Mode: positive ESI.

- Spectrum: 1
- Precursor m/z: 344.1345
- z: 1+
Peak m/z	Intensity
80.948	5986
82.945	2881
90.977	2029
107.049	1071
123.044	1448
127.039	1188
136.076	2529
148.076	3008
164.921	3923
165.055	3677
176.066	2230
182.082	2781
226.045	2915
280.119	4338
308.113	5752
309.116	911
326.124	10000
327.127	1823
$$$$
Composition C15H22NO8+; not identified further. Confidence 0.96. Elutes at 23 s.
Peak assignments: 326.124 C15H20NO7+; 308.113 C15H18NO6+; 280.119 C14H18NO5+; 182.082 C9H12NO3+; 165.055 C9H9O3+; 148.076 C9H10NO+; 136.076 C8H10NO+; 127.039 C6H7O3+; 123.044 C7H7O2+; 107.049 C7H7O+

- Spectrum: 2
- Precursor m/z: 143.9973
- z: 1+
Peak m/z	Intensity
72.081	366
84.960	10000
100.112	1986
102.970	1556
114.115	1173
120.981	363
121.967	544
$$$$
No annotation. Elutes at 109 s.

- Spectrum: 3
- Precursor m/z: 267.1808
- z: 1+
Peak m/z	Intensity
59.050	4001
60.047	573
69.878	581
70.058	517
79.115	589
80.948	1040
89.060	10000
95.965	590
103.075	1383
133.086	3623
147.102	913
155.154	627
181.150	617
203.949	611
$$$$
Likely formula C12H26O6 ([M+H]+, ion C12H27O6+). Confidence 0.96. Elutes at 142 s.
Peak assignments: 147.102 C7H15O3+; 133.086 C6H13O3+; 103.075 C5H11O2+; 89.060 C4H9O2+; 59.050 C3H7O+
Possible structures for C12H26O6 [M+H]+ (probability): CC(O)COCCOCCOCCOCC(C)O: 0.08; CC(CO)OCCOCCOCCOC(C)CO: 0.05; OCCCOCCOCCOCCOCCCO: 0.05; CC(CO)OCC(C)OCCOCCOCCO (in silico): 0.04; CC(O)COC(C)COCCOCCOCCO (in silico): 0.03; other: 0.75

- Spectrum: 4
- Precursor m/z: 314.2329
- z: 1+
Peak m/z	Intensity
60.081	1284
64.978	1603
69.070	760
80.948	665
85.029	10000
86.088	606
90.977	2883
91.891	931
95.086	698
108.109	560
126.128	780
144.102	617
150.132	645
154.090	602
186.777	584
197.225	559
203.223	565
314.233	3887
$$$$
Composition C17H32NO4+; not identified further. Class: Fatty Acyls. Confidence 0.97. Elutes at 236 s.
Peak assignments: 314.233 C17H32NO4+ precursor; 144.102 C7H14NO2+; 126.128 C8H16N+; 95.086 C7H11+; 85.029 C4H5O2+; 69.070 C5H9+; 60.081 C3H10N+

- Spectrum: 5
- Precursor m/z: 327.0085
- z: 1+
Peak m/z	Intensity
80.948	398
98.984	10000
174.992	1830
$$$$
Composition C9H19Cl3O4P+; not identified further. Confidence 0.98. Elutes at 278 s.
Possible structures for C9H18Cl3O4P [M+H]+ (probability): Tris(1-chloro-2-propyl)phosphate, CC(CCl)OP(=O)(OC(C)CCl)OC(C)CCl: 0.28; bis(1-chloropropan-2-yl) 2-chloropropyl phosphate, CC(Cl)COP(=O)(OC(C)CCl)OC(C)CCl: 0.05; Tris(2-chloropropyl) phosphate, CC(Cl)COP(=O)(OCC(C)Cl)OCC(C)Cl: 0.04; other: 0.63

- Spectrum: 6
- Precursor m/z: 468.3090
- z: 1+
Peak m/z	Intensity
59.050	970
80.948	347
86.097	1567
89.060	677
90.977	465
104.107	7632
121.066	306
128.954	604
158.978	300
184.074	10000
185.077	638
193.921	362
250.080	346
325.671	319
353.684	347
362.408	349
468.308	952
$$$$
[M+H]+ of LPC 14:0, C22H46NO7P (rule-based lipid annotation). Elutes at 290 s.
Peak assignments: 468.308 C22H47NO7P+ precursor; 184.074 C5H15NO4P+; 104.107 C5H14NO+; 89.060 C4H9O2+; 86.097 C5H12N+; 59.050 C3H7O+

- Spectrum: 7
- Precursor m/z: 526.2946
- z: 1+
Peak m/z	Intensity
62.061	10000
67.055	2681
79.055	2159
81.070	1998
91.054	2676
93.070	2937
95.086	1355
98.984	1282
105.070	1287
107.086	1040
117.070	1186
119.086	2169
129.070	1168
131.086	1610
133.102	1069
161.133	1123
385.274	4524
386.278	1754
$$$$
Fragments are those of a lysophosphatidylethanolamine. Mass fits LPE 22:6, C27H44NO7P, as [M+H]+. Elutes at 306 s.
Peak assignments: 385.274 C25H37O3+; 161.133 C12H17+; 133.102 C10H13+; 131.086 C10H11+; 129.070 C10H9+; 119.086 C9H11+; 117.070 C9H9+; 107.086 C8H11+; 105.070 C8H9+; 98.984 H4O4P+; 95.086 C7H11+; 93.070 C7H9+; 91.054 C7H7+; 81.070 C6H9+; 79.055 C6H7+; 67.055 C5H7+; 62.061 C2H8NO+

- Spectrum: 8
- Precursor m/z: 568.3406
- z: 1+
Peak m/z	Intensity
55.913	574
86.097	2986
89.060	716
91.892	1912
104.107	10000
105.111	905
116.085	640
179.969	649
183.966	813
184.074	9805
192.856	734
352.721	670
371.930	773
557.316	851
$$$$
Level 3: LPC 22:6 | C30H50NO7P | [M+H]+. Elutes at 309 s.
Peak assignments: 184.074 C5H15NO4P+; 179.969 C3H3NO6P+; 104.107 C5H14NO+; 86.097 C5H12N+

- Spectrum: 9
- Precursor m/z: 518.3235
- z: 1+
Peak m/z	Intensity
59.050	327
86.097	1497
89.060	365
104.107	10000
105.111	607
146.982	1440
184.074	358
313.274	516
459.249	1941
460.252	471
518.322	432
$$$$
C24H50NO7P, seen as [M+Na]+: LPC 16:0. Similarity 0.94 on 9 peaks. Elutes at 318 s.
Peak assignments: 518.322 C24H50NNaO7P+ precursor; 459.249 C21H41NaO7P+; 313.274 C19H37O3+; 146.982 C2H5NaO4P+; 104.107 C5H14NO+; 86.097 C5H12N+

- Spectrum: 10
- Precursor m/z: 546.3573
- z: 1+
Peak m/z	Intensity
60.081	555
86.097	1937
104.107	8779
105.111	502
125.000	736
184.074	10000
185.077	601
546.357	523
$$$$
[M+H]+ of LPC 20:3, C28H52NO7P (rule-based lipid annotation). Elutes at 319 s.
Peak assignments: 546.357 C28H53NO7P+ precursor; 184.074 C5H15NO4P+; 125.000 C2H6O4P+; 104.107 C5H14NO+; 86.097 C5H12N+; 60.081 C3H10N+

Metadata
Sample origin: Homo sapiens
Mass spectrometer: Q Exactive
Material: serum
Dataset: U19 T1000 Serum Untargeted Metabolomics
Keywords: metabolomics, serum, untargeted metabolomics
